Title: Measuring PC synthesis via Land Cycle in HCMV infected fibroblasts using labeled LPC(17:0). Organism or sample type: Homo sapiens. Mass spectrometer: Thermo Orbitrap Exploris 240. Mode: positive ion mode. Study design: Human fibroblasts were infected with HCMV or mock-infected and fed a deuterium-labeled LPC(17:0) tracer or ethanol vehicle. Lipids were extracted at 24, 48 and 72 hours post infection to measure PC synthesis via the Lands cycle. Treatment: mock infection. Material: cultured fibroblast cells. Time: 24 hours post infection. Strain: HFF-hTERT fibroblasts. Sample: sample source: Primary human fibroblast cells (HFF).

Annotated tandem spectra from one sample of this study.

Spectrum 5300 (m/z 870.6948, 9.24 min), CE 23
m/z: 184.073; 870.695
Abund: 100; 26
assignment: C5H15NO4P+; C50H97NO8P+ (precursor)
Result: Level 3: PC 42:2 | C50H96NO8P | [M+H]+. Only the total of carbons and double bonds is known.

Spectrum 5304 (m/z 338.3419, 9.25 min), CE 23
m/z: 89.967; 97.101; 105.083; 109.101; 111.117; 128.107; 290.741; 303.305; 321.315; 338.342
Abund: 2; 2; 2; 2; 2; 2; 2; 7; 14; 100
assignment: -; C7H13+; -; C8H13+; C8H15+; C7H14NO+; -; C22H39+ loss of H2O + NH3; C22H41O+ loss of NH3; C22H44NO+ (precursor)
Result: The ion is C22H44NO+.

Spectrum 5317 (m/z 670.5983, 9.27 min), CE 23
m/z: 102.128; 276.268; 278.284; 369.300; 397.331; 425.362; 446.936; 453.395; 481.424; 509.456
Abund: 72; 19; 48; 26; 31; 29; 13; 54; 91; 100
assignment: -; C19H34N+; C19H36N+; C22H41O4+; C24H45O4+; C26H49O4+; -; C28H53O4+; C30H57O4+; C32H61O4+
Result: The ion is C40H80NO6+. Class: Glycerolipids.

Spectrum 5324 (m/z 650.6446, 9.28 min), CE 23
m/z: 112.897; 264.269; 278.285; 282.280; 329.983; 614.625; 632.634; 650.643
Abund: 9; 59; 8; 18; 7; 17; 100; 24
assignment: -; C18H34N+; -; C18H36NO+; -; C42H80NO+ loss of 2 H2O; C42H82NO2+ loss of H2O; C42H84NO3+ (precursor)
Result: Lipid: Cer 18:1;O2/24:0 (C42H83NO3, [M+H]+).

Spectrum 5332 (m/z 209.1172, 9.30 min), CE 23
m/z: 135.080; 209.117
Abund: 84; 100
assignment: C9H11O+ loss of C3H6O2; C12H17O3+ (precursor)
Result: The ion is C12H17O3+.

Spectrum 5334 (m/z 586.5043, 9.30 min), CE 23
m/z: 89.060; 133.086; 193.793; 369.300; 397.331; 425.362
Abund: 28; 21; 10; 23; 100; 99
assignment: -; -; -; C22H41O4+; C24H45O4+; C26H49O4+
Result: Tentative composition C34H68NO6+.

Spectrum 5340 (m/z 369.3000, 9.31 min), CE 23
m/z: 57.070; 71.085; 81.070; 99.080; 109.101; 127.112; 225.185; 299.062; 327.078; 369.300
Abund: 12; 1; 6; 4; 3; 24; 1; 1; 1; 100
assignment: C4H9+; C5H11+; C6H9+; C6H11O+; C8H13+; C8H15O+; C14H25O2+; -; -; C22H41O4+ (precursor)
Result: The ion is C22H41O4+. Class: Fatty Acyls.

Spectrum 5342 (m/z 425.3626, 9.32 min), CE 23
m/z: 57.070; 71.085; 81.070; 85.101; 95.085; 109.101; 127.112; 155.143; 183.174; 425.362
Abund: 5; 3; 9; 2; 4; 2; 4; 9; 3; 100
assignment: C4H9+; C5H11+; C6H9+; C6H13+; C7H11+; C8H13+; C8H15O+; C10H19O+; C12H23O+; C26H49O4+ (precursor)
Result: The ion is C26H49O4+. May be an in-source fragment.

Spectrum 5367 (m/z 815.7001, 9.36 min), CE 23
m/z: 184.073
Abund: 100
assignment: C5H15NO4P+
Result: [M+H]+ of SM 42:1;O2, C47H95N2O6P (rule-based lipid annotation).

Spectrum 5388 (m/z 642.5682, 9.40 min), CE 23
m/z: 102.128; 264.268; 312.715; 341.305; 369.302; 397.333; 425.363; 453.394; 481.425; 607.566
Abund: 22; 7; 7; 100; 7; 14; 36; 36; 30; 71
assignment: -; C18H34N+; -; C21H41O3+; -; -; C26H49O4+; C28H53O4+; C30H57O4+; -
Result: The ion is C38H76NO6+. Class: Glycerolipids.

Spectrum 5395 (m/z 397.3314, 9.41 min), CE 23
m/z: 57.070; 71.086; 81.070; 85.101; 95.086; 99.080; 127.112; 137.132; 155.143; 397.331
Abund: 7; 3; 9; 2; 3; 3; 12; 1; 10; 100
assignment: C4H9+; C5H11+; C6H9+; C6H13+; C7H11+; C6H11O+; C8H15O+; C10H17+; C10H19O+; C24H45O4+ (precursor)
Result: The ion is C24H45O4+. Class: Fatty Acyls.

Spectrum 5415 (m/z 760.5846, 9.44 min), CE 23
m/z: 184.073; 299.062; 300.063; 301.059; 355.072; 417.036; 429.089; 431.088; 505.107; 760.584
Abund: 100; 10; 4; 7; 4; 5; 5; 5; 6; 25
assignment: C5H15NO4P+; -; -; -; -; -; -; -; -; C42H83NO8P+ (precursor)
Result: Likely formula C42H82NO8P ([M+H]+, ion C42H83NO8P+).

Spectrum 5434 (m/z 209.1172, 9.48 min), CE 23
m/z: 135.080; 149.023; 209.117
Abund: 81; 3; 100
assignment: C9H11O+ loss of C3H6O2; -; C12H17O3+ (precursor)
Result: The ion is C12H17O3+.

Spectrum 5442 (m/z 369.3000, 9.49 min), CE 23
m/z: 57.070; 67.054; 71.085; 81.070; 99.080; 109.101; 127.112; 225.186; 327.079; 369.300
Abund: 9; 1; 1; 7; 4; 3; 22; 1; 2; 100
assignment: C4H9+; C5H7+; C5H11+; C6H9+; C6H11O+; C8H13+; C8H15O+; C14H25O2+; -; C22H41O4+ (precursor)
Result: The ion is C22H41O4+. Class: Fatty Acyls.

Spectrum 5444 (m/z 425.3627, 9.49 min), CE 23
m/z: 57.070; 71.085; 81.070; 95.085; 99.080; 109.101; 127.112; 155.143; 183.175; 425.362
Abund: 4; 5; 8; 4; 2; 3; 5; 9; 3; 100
assignment: C4H9+; C5H11+; C6H9+; C7H11+; C6H11O+; C8H13+; C8H15O+; C10H19O+; C12H23O+; C26H49O4+ (precursor)
Result: The ion is C26H49O4+. May be an in-source fragment.

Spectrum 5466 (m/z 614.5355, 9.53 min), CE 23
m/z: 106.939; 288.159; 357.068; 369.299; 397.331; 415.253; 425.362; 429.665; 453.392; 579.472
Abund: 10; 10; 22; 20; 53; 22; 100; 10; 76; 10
assignment: -; -; -; C22H41O4+; C24H45O4+; -; C26H49O4+; -; -; -
Result: Likely formula C36H68O6 ([M+NH4]+, ion C36H72NO6+). Class: Glycerolipids.

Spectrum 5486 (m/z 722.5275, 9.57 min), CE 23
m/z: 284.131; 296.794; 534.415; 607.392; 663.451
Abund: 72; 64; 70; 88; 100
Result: Not annotated.

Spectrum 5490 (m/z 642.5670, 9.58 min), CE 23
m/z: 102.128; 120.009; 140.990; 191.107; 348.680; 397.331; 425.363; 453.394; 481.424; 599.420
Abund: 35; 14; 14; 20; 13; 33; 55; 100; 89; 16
assignment: -; -; -; C12H15O2+; -; C24H45O4+; C26H49O4+; C28H53O4+; C30H57O4+; -
Result: The ion is C38H76NO6+. Class: Glycerolipids.

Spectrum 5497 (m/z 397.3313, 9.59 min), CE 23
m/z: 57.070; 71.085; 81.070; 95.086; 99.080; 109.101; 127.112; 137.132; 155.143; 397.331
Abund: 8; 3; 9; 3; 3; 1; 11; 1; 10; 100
assignment: C4H9+; C5H11+; C6H9+; C7H11+; C6H11O+; C8H13+; C8H15O+; C10H17+; C10H19O+; C24H45O4+ (precursor)
Result: The ion is C24H45O4+. Class: Fatty Acyls. May be an in-source fragment.

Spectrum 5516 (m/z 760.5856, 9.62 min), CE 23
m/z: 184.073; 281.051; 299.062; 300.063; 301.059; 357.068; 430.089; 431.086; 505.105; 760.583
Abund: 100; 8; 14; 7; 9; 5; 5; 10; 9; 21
assignment: C5H15NO4P+; -; -; -; -; -; -; -; -; C42H83NO8P+ (precursor)
Result: Likely formula C42H82NO8P ([M+H]+, ion C42H83NO8P+). Class: Glycerophospholipids.

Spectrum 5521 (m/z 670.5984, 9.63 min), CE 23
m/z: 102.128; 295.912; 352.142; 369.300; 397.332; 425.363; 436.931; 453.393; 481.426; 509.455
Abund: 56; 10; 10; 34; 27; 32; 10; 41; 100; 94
assignment: -; -; -; C22H41O4+; C24H45O4+; C26H49O4+; -; C28H53O4+; C30H57O4+; C32H61O4+
Result: The ion is C40H80NO6+. Class: Glycerolipids.

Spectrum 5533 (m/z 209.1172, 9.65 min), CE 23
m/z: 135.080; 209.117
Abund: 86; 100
assignment: C9H11O+ loss of C3H6O2; C12H17O3+ (precursor)
Result: The ion is C12H17O3+.

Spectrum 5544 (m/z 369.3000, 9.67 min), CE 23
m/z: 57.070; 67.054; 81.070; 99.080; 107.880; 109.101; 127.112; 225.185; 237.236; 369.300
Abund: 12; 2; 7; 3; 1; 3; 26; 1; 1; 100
assignment: C4H9+; C5H7+; C6H9+; C6H11O+; -; C8H13+; C8H15O+; C14H25O2+; -; C22H41O4+ (precursor)
Result: The ion is C22H41O4+. Class: Fatty Acyls.

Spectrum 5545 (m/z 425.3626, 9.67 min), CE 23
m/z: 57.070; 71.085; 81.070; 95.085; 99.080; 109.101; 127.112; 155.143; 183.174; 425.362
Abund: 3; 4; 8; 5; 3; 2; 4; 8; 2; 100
assignment: C4H9+; C5H11+; C6H9+; C7H11+; C6H11O+; C8H13+; C8H15O+; C10H19O+; C12H23O+; C26H49O4+ (precursor)
Result: The ion is C26H49O4+. May be an in-source fragment.

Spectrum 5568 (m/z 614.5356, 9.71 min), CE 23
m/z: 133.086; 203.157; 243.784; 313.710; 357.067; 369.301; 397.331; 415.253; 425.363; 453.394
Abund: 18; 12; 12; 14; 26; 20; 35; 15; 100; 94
assignment: -; -; -; -; -; -; C24H45O4+; -; C26H49O4+; C28H53O4+
Result: Likely formula C36H68O6 ([M+NH4]+, ion C36H72NO6+). Class: Glycerolipids.

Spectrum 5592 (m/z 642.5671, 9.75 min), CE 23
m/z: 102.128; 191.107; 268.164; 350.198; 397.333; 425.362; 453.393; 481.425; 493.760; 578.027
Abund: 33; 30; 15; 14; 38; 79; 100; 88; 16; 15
assignment: -; C12H15O2+; -; -; -; C26H49O4+; C28H53O4+; C30H57O4+; -; -
Result: The ion is C38H76NO6+. Class: Glycerolipids.

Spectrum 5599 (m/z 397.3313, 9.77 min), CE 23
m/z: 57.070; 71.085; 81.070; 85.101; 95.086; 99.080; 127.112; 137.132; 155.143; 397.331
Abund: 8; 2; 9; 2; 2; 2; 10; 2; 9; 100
assignment: C4H9+; C5H11+; C6H9+; C6H13+; C7H11+; C6H11O+; C8H15O+; C10H17+; C10H19O+; C24H45O4+ (precursor)
Result: The ion is C24H45O4+. Class: Fatty Acyls. May be an in-source fragment.

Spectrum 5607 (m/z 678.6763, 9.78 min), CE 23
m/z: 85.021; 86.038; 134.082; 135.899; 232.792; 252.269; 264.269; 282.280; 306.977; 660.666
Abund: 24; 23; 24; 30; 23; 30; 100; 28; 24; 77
assignment: -; -; C5H12NO3+; -; -; C17H34N+; C18H34N+; -; -; C44H86NO2+ loss of H2O
Result: ceramide; Cer 18:1;O2/26:0; C44H87NO3; [M+H]+. Double-bond positions are not determined.

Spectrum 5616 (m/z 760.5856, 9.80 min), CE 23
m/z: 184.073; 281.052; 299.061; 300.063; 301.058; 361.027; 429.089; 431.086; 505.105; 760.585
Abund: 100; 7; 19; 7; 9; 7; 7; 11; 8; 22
assignment: C5H15NO4P+; -; -; -; -; -; -; -; -; C42H83NO8P+ (precursor)
Result: Likely formula C42H82NO8P ([M+H]+, ion C42H83NO8P+). Class: Glycerophospholipids.

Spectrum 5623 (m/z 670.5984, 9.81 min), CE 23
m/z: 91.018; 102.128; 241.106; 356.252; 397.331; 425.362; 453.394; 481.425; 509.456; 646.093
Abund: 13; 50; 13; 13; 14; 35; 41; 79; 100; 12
assignment: -; -; C12H17O5+; -; C24H45O4+; C26H49O4+; C28H53O4+; C30H57O4+; C32H61O4+; -
Result: The ion is C40H80NO6+. Class: Glycerolipids.
